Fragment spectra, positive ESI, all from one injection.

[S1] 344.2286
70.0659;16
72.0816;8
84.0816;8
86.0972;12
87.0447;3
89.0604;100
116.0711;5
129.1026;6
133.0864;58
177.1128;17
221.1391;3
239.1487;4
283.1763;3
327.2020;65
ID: heptaethylene glycol, OCCOCCOCCOCCOCCOCCOCCO; C14H30O8, [M+NH4]+. No standard was run. tR 2.2 min.
Structure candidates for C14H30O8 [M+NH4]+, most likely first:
0.93 heptaethylene glycol, OCCOCCOCCOCCOCCOCCOCCO
0.07 not listed
Assigned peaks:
327.2020 = C14H31O8+ loss of NH3
177.1128 = C8H17O4+ (*CCOCCOCCOCCO)
133.0864 = C6H13O3+ (*CCOCCOCCO)
89.0604 = C4H9O2+ (*CCOCCO)

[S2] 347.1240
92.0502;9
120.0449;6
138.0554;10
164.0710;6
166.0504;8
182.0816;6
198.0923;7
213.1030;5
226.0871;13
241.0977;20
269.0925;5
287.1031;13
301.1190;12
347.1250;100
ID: Ion C17H19N2O6+, likely [M+H]+ of C17H18N2O6; structure open. tR 2.3 min.
Assigned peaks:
347.1250 = C17H19N2O6+ precursor
301.1190 = C16H17N2O4+ loss of CH2O2
287.1031 = C15H15N2O4+ loss of C2H4O2
269.0925 = C15H13N2O3+ loss of C2H6O3
241.0977 = C14H13N2O2+ loss of C3H6O4
226.0871 = C14H12NO2+ loss of C3H7NO4
213.1030 = C13H13N2O+ loss of C4H6O5
198.0923 = C13H12NO+ loss of C4H7NO5
182.0816 = C9H12NO3+ loss of C8H7NO3
166.0504 = C8H8NO3+ loss of C9H11NO3
164.0710 = C9H10NO2+ loss of C8H9NO4
138.0554 = C7H8NO2+
120.0449 = C7H6NO+
92.0502 = C6H6N+

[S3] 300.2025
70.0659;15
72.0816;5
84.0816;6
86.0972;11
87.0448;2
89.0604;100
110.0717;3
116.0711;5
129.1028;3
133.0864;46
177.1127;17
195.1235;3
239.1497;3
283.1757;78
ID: Hexaethylene glycol, OCCOCCOCCOCCOCCOCCO; C12H26O7, [M+NH4]+. No standard was run. tR 2.1 min.
Structure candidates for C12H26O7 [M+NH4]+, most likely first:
0.92 Hexaethylene glycol, OCCOCCOCCOCCOCCOCCO
0.08 not listed
Assigned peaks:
283.1757 = C12H27O7+ loss of NH3
133.0864 = C6H13O3+ (*CCOCCOCCO)
89.0604 = C4H9O2+ (*CCOCCO)

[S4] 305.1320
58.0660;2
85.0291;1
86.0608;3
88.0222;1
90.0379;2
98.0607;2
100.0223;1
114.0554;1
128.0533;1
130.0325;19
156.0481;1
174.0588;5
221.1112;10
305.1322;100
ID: Ion C16H21N2O2S+, likely [M+H]+ of C16H20N2O2S; structure open. tR 2.3 min.
Assigned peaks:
305.1322 = C16H21N2O2S+ precursor
221.1112 = C12H17N2S+ loss of C4H4O2
174.0588 = C7H12NO2S+ loss of C9H9N
156.0481 = C7H10NOS+ loss of C9H11NO
130.0325 = C5H8NOS+ loss of C11H13NO
128.0533 = C6H10NS+ loss of C10H11NO2
114.0554 = C5H8NO2+ loss of C11H13NS
100.0223 = C4H6NS+
98.0607 = C5H8NO+
90.0379 = C3H8NS+
88.0222 = C3H6NS+
86.0608 = C4H8NO+
85.0291 = C4H5O2+
58.0660 = C3H8N+

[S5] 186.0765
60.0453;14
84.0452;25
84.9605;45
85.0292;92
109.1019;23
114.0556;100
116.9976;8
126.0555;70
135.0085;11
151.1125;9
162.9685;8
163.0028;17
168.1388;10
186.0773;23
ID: Composition C8H12NO4+; not identified further. tR 1.9 min.
Assigned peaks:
186.0773 = C8H12NO4+ precursor
126.0555 = C6H8NO2+ loss of C2H4O2
114.0556 = C5H8NO2+ loss of C3H4O2
85.0292 = C4H5O2+ loss of C4H7NO2
84.0452 = C4H6NO+ loss of C4H6O3
60.0453 = C2H6NO+ loss of C6H6O3

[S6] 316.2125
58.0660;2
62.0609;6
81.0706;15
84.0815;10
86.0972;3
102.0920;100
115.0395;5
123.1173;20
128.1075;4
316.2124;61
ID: Ion C16H30NO5+, likely [M+H]+ of C16H29NO5; structure open. Class: Fatty Acyls. tR 2.2 min.
Structure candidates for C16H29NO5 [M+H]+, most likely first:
0.10 COC(=O)CCC(=O)OCCN1C(C)(C)CC(O)CC1(C)C
0.04 CC1(C)CC(OC(=O)CCCC(=O)O)CC(C)(C)N1CCO (in silico)
0.04 COC(=O)CCC(=O)OC1CC(C)(C)N(CCO)C(C)(C)C1 (in silico)
0.82 not listed
Assigned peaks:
316.2124 = C16H30NO5+ precursor
128.1075 = C7H14NO+ loss of C9H16O4
123.1173 = C9H15+ loss of C7H15NO5
115.0395 = C5H7O3+
102.0920 = C5H12NO+
84.0815 = C5H10N+
81.0706 = C6H9+
62.0609 = C2H8NO+

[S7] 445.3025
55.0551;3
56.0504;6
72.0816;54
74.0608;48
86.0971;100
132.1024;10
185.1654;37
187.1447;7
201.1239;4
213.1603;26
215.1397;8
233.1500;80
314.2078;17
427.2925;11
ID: Ion C21H41N4O6+, likely [M+H]+ of C21H40N4O6; structure open. tR 2.3 min.
Assigned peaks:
427.2925 = C21H39N4O5+ loss of H2O
314.2078 = C15H28N3O4+ loss of C6H13NO2
233.1500 = C10H21N2O4+
215.1397 = C10H19N2O3+
213.1603 = C11H21N2O2+
187.1447 = C9H19N2O2+
185.1654 = C10H21N2O+
132.1024 = C6H14NO2+
86.0971 = C5H12N+
74.0608 = C3H8NO+
72.0816 = C4H10N+
56.0504 = C3H6N+

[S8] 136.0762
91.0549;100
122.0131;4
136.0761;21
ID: Composition C8H10NO+; not identified further. tR 2.1 min.
Assigned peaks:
136.0761 = C8H10NO+ precursor
91.0549 = C7H7+ loss of CH3NO

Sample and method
Source: Mus musculus
Mass spectrometer: Q Exactive Plus
Preparation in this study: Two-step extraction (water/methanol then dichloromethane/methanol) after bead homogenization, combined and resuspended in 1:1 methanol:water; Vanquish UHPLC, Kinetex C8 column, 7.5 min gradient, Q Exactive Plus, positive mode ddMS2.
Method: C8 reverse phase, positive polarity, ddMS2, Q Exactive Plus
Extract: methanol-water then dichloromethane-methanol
Latitude and longitude as deposited: 35.19 N, 97.44 W
Material: lung tissue
Health: healthy
Treatment: uninfected control
Dataset: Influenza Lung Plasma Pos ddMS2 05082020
